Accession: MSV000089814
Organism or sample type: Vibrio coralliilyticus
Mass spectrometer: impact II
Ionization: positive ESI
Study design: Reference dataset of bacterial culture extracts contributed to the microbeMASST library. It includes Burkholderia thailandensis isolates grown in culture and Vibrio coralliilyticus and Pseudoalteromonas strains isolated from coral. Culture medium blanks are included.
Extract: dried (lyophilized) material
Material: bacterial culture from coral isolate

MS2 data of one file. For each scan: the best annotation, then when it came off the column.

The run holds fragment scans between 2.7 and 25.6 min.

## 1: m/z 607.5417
70.0652 (17, C4H8N+), 115.0864 (100, C5H11N2O+), 116.0704 (13, C5H10NO2+), 116.0890 (4), 133.0970 (5, C5H13N2O2+), 141.0656 (3), 337.2871 (3), 338.2699 (4), 351.3000 (7, C21H39N2O2+), 369.3103 (4), 607.5399 (11, C37H71N2O4+ (precursor))
Which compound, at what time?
Composition C37H71N2O4+; not identified further. This ion alone may not settle the call. (p = 0.95). Elutes at 23.49 min.

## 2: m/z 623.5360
70.0648 (34, C4H8N+), 115.0863 (100, C5H11N2O+), 116.0703 (23, C5H10NO2+), 116.0879 (6), 133.0968 (8, C5H13N2O2+), 159.0759 (4), 350.2692 (4), 352.2843 (4, C21H38NO3+), 622.0277 (11), 623.5341 (60, C37H71N2O5+ (precursor))
Annotation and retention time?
C37H71N2O5+; most likely C37H70N2O5 as [M+H]+. No structure assigned. Likely class: Carboxylic acids and derivatives. (p = 0.98). Elutes at 22.63 min.
Candidates for C37H70N2O5 [M+H]+, with the chance of each: 12% CCCCCCC=CCCCCCCCC(=O)OC(CCCCCCCCCCCCC)CC(=O)NC(CCCN)C(=O)O (in silico); 10% CCCCCCC=CCCCCCCCC(=O)OC(CCCCCCCC)CCCCCCC(=O)NC(CCCN)C(=O)O; 3% CCCCCCC=CCCCCCCCC(=O)OC(CCCCCCC)CCCCCCCC(=O)NC(CCCN)C(=O)O (in silico); 75% none of these

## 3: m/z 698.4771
71.0852 (5, C5H11+), 81.0698 (12, C6H9+), 83.0852 (7, C6H11+), 85.1009 (10, C6H13+), 91.0541 (39, C7H7+), 95.0855 (21, C7H11+), 97.1013 (9, C7H13+), 105.0698 (9, C8H9+), 109.1011 (16, C8H13+), 117.0701 (12, C9H9+), 119.0853 (8, C9H11+), 123.1175 (5, C9H15+), 131.0854 (21, C10H11+), 137.1331 (7, C10H17+), 145.1004 (7, C11H13+), 159.1184 (6), 171.1170 (7, C13H15+), 225.2218 (6, C15H29O+), 259.2053 (5, C18H27O+), 268.2627 (6, C17H34NO+), 299.2584 (5, C18H35O3+), 524.4756 (12), 557.4557 (100, C36H61O4+ loss of C2H8NO4P), 558.4593 (35), 559.4693 (9, C36H63O4+ loss of C2H6NO4P), 698.4745 (45, C38H69NO8P+ (precursor))
Annotation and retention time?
Lipid: PE 33:4 (C38H68NO8P, [M+H]+). Only the total of carbons and double bonds is known. Elutes at 19.93 min.

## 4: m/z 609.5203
70.0647 (29, C4H8N+), 95.0855 (3), 115.0862 (100, C5H11N2O+), 116.0704 (22, C5H10NO2+), 116.0893 (6), 133.0972 (8, C5H13N2O2+), 141.0660 (3), 159.0762 (4), 337.2855 (4), 338.2679 (5, C20H36NO3+), 609.5174 (78, C36H69N2O5+ (precursor))
Identity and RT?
C36H69N2O5+; most likely C36H68N2O5 as [M+H]+. No structure assigned. (p = 0.99). Elutes at 21.71 min.
Candidates for C36H68N2O5 [M+H]+, with the chance of each: 15% CCCCCCC=CCCCCCCCC(=O)OC(CCCCCCC)CCCCCCC(=O)NC(CCCN)C(=O)O; 4% CCCCCC=CCCCCCCCC(=O)OC(CCCCCCCC)CCCCCCC(=O)NC(CCCN)C(=O)O; 4% CCCCCCC=CCCCCCCCC(=O)OC(CCCCCCCCCCCC)CC(=O)NC(CCCN)C(=O)O (in silico); 3% CCCCCCC=CCCCCCCCC(=O)OC(CCCCCCCC)CCCCCC(=O)NC(CCCN)C(=O)O (in silico); 74% none of these

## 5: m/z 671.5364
70.0650 (19, C4H8N+), 91.0538 (3), 95.0852 (4, C7H11+), 115.0864 (100, C5H11N2O+), 116.0706 (15, C5H10NO2+), 116.0887 (8), 133.0976 (8, C5H13N2O2+), 377.3170 (3), 378.3036 (4), 669.5573 (9), 671.5339 (64, C41H71N2O5+ (precursor))
Identity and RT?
C41H71N2O5+; most likely C41H70N2O5 as [M+H]+. No structure assigned. (p = 0.99). Elutes at 21.34 min.
Candidates for C41H70N2O5 [M+H]+, with the chance of each: 44% CCC=CCC=CCC=CCC=CCCCCC(=O)OC(C=CCCCCCCCC)CCCCCCC(=O)NC(CCCN)C(=O)O; 11% CCC=CCC=CCC=CCC=CCC=CCCCCCC(=O)OC(CCCCCC)CCCCCCC(=O)NC(CCCN)C(=O)O; 7% CCC=CCC=CCC=CCC=CCC=CCCCC(=O)OC(CCCCCCCC)CCCCCCC(=O)NC(CCCN)C(=O)O; 5% CCC=CCC=CCC=CCC=CCC=CCC(=O)OC(CCCCCCCCC)CCCCCCCC(=O)NC(CCCN)C(=O)O; 3% CCC=CCC=CCC=CCC=CCCCCC(=O)OCCCCCCCCC=CCCCCCCCC(=O)NC(CCCN)C(=O)O (in silico); 30% none of these

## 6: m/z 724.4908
81.0699 (23, C6H9+), 83.0856 (17, C6H11+), 91.0542 (46, C7H7+), 95.0856 (30, C7H11+), 97.1011 (12, C7H13+), 105.0697 (15, C8H9+), 109.1013 (16, C8H13+), 111.1162 (6, C8H15+), 115.0865 (12), 117.0697 (15, C9H9+), 119.0857 (7, C9H11+), 121.1012 (13, C9H13+), 123.1165 (10, C9H15+), 131.0856 (26, C10H11+), 135.1172 (15, C10H15+), 137.1328 (6, C10H17+), 145.1014 (11, C11H13+), 149.1319 (9, C11H17+), 157.1009 (6, C12H13+), 159.1171 (10, C12H15+), 163.1478 (7, C12H19+), 171.1165 (8, C13H15+), 233.2262 (6, C17H29+), 251.2378 (12, C17H31O+), 259.2068 (8, C18H27O+), 294.2795 (13, C19H36NO+), 311.2574 (6, C19H35O3+), 333.2429 (7, C21H33O3+), 367.2837 (7, C22H39O4+), 549.4887 (18, C35H65O4+ loss of C5H6NO4P), 550.4908 (28), 551.4947 (7), 583.4716 (100, C38H63O4+ loss of C2H8NO4P), 584.4759 (43), 585.4784 (8), 724.4927 (75, C40H71NO8P+ (precursor))
Identity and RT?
[M+H]+ of PE 35:5, C40H70NO8P (rule-based lipid annotation). Sum composition; the individual chains are not resolved. Elutes at 20.11 min.

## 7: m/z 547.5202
81.0696 (5, C6H9+), 83.0854 (5, C6H11+), 95.0855 (8, C7H11+), 97.1022 (4), 109.1008 (4), 121.1008 (4), 135.1164 (3), 210.1855 (100, C13H24NO+), 211.1894 (14), 227.2117 (17, C13H27N2O+), 547.5175 (36, C35H67N2O2+ (precursor))
Identity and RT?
Precursor ion composition C35H67N2O2+; no structure assigned. Elutes at 19.75 min.

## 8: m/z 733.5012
67.0539 (3), 69.0702 (7, C5H9+), 79.0539 (3), 81.0697 (14, C6H9+), 83.0855 (16, C6H11+), 93.0704 (9, C7H9+), 95.0853 (24, C7H11+), 97.1011 (20, C7H13+), 107.0852 (7, C8H11+), 109.1018 (13, C8H13+), 111.1167 (8, C8H15+), 115.0863 (10), 121.1014 (20, C9H13+), 123.1165 (8, C9H15+), 135.1165 (16, C10H15+), 137.1328 (7, C10H17+), 149.1318 (10, C11H17+), 151.1489 (3), 163.1488 (4, C12H19+), 219.2129 (5), 233.2262 (4), 237.2199 (12), 251.2376 (8, C17H31O+), 311.2583 (12, C19H35O3+), 325.2745 (8, C20H37O3+), 561.4863 (100, C36H65O4+ loss of C3H9O6P), 562.4896 (38), 563.4933 (7)
Identity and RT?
C39H74O10P+; most likely C39H73O10P as [M+H]+. No structure assigned. (p = 1.00). Elutes at 19.59 min.

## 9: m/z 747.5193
69.0697 (5, C5H9+), 70.0643 (8), 81.0697 (16, C6H9+), 83.0860 (15, C6H11+), 93.0700 (5, C7H9+), 95.0856 (24, C7H11+), 97.1010 (15, C7H13+), 107.0856 (7, C8H11+), 109.1011 (12, C8H13+), 111.1165 (9, C8H15+), 115.0865 (64), 116.0905 (6), 121.1013 (18, C9H13+), 123.1168 (8, C9H15+), 135.1172 (16, C10H15+), 137.1331 (6, C10H17+), 141.0659 (3), 149.1332 (7, C11H17+), 163.1479 (5, C12H19+), 195.0035 (8), 219.2100 (4, C16H27+), 223.0758 (6, C15H11O2+), 237.2224 (8), 240.1017 (6), 247.2417 (4, C18H31+), 265.2539 (7), 311.2588 (14, C19H35O3+), 339.2888 (13, C21H39O3+), 575.5023 (100, C37H67O4+ loss of C3H9O6P), 576.5056 (35), 577.5080 (7), 744.5541 (21), 745.5585 (26)
Annotation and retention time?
C40H76O10P+; most likely C40H75O10P as [M+H]+. No structure assigned. Likely class: Glycerophospholipids. (p = 0.97). Elutes at 20.11 min.

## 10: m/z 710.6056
70.0648 (12, C4H8N+), 104.0707 (4), 115.0864 (100, C5H11N2O+), 116.0897 (5), 141.0654 (6, C6H9N2O2+), 201.1229 (4), 319.2741 (3), 333.2905 (4), 337.2861 (5, C20H37N2O2+), 351.3007 (7, C21H39N2O2+), 710.6017 (59, C41H80N3O6+ (precursor))
What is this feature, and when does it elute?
Composition C41H80N3O6+; not identified further. (p = 0.91). Elutes at 23.64 min.

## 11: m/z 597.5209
70.0649 (33, C4H8N+), 115.0865 (100, C5H11N2O+), 116.0708 (24, C5H10NO2+), 116.0881 (5), 133.0972 (7, C5H13N2O2+), 159.0764 (4), 209.1908 (3), 323.2697 (4, C19H35N2O2+), 324.2551 (5), 597.5201 (55, C35H69N2O5+ (precursor))
Identity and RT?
C35H69N2O5+; most likely C35H68N2O5 as [M+H]+. No structure assigned. (p = 0.99). Elutes at 22.35 min.
Candidates for C35H68N2O5 [M+H]+, with the chance of each: 17% CCCCCCCCCCCCCCCC(=O)OC(CCCCCCCCCCC)CC(=O)NC(CCCN)C(=O)O (in silico); 13% CCCCCCCCCCCCCCCC(=O)OC(CCCCCC)CCCCCCC(=O)NC(CCCN)C(=O)O; 70% none of these

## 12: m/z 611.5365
70.0649 (32, C4H8N+), 83.0856 (3), 115.0865 (100, C5H11N2O+), 116.0707 (25, C5H10NO2+), 116.0882 (6), 133.0974 (8, C5H13N2O2+), 159.0762 (4), 337.2850 (3), 338.2706 (7), 355.2965 (3), 611.5349 (55, C36H71N2O5+ (precursor))
Which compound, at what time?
C36H71N2O5+; most likely C36H70N2O5 as [M+H]+. No structure assigned. (p = 1.00). Elutes at 23.50 min.
Candidates for C36H70N2O5 [M+H]+, with the chance of each: 9% CCCCCCCCCCCCCCCC(=O)OC(CCCCCCC)CCCCCCC(=O)NC(CCCN)C(=O)O; 6% CCCCCCCCCCCCCCCC(=O)OC(CCCCCCCCCCCC)CC(=O)NC(CCCN)C(=O)O (in silico); 85% none of these

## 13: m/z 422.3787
106.0647 (2, C7H8N+), 120.0803 (1, C8H10N+), 134.0963 (33, C9H12N+), 135.0993 (3), 148.1120 (12, C10H14N+), 162.1274 (2, C11H16N+), 176.1443 (1), 190.1575 (1), 235.1234 (1), 336.2696 (15, C24H34N+ loss of C6H14), 337.2740 (6), 350.2841 (2, C25H36N+ loss of C5H12), 351.2908 (1), 422.3784 (100, C30H48N+ (precursor))
Which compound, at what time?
C30H48N+; most likely C30H47N as [M+H]+. No structure assigned. Likely class: Benzene and substituted derivatives. (p = 0.72). Elutes at 21.33 min.

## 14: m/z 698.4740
69.0699 (6, C5H9+), 70.0650 (7, C4H8N+), 81.0693 (12, C6H9+), 83.0854 (13, C6H11+), 93.0696 (6, C7H9+), 95.0854 (20, C7H11+), 97.1007 (9, C7H13+), 109.1009 (13, C8H13+), 111.1169 (8, C8H15+), 115.0867 (47), 120.9656 (16), 121.1010 (12, C9H13+), 123.1168 (7, C9H15+), 135.1168 (18, C10H15+), 137.1317 (5, C10H17+), 149.1315 (8, C11H17+), 151.1487 (5, C11H19+), 164.0083 (14, C2H8NNaO4P+), 237.2216 (8, C16H29O+), 251.2370 (7, C17H31O+), 280.2626 (7, C18H34NO+), 561.4862 (100, C34H66NaO4+ loss of C2H4NO4P), 562.4913 (23), 696.5854 (20), 698.4722 (28, C36H70NNaO8P+ (precursor))
Identity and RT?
Lipid PE 31:1 (C36H70NO8P, [M+Na]+); chains and positions are not fixed. This ion alone may not settle the call. (p = 0.92). Elutes at 23.71 min.
